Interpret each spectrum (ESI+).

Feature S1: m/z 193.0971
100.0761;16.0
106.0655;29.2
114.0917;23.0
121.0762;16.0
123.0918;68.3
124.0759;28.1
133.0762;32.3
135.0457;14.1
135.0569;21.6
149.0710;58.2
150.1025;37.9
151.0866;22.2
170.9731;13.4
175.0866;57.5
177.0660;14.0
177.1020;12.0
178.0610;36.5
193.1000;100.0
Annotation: The ion is C10H13N2O2+. Elutes at 27 s.
Peaks:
- 193.1000 = C10H13N2O2+ (precursor)
- 177.0660 = C9H9N2O2+ (loss of CH4)
- 175.0866 = C10H11N2O+ (loss of H2O)
- 151.0866 = C8H11N2O+ (loss of C2H2O)
- 149.0710 = C8H9N2O+ (loss of C2H4O)
- 135.0569 = C7H7N2O+ (loss of C3H6O)
- 135.0457 = C8H7O2+ (loss of C2H6N2)
- 133.0762 = C8H9N2+ (loss of C2H4O2)
- 124.0759 = C7H10NO+ (loss of C3H3NO)
- 123.0918 = C7H11N2+ (loss of C3H2O2)
- 121.0762 = C7H9N2+ (loss of C3H4O2)
- 106.0655 = C7H8N+ (loss of C3H5NO2)
- 100.0761 = C5H10NO+ (loss of C5H3NO)

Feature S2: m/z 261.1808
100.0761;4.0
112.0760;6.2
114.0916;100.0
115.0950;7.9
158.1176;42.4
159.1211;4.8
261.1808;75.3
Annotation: Ion C12H25N2O4+, likely [M+H]+ of C12H24N2O4; structure open. Elutes at 22 s.
Possible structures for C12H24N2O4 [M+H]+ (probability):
- [O-][N+]1(CCOCCN2CCOCC2)CCOCC1 (in silico), p=12%
- other, p=88%
Peaks:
- 261.1808 = C12H25N2O4+ (precursor)
- 158.1176 = C8H16NO2+
- 114.0916 = C6H12NO+
- 112.0760 = C6H10NO+
- 100.0761 = C5H10NO+

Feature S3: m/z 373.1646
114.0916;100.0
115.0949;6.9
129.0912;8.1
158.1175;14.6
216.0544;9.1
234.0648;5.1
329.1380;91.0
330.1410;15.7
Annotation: Unassigned. Elutes at 22 s.

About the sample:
Organism or sample type: Homo sapiens
Instrument: Q Exactive
Study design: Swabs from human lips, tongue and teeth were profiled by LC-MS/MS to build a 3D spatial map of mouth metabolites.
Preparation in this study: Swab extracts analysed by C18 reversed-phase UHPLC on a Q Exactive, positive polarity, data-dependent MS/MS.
Method: C18 RP-UHPLC, Q Exactive, positive mode
Material: mouth swab
Title: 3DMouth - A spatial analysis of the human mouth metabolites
Tags: Human, Swab, Mouth, Teeth
Repository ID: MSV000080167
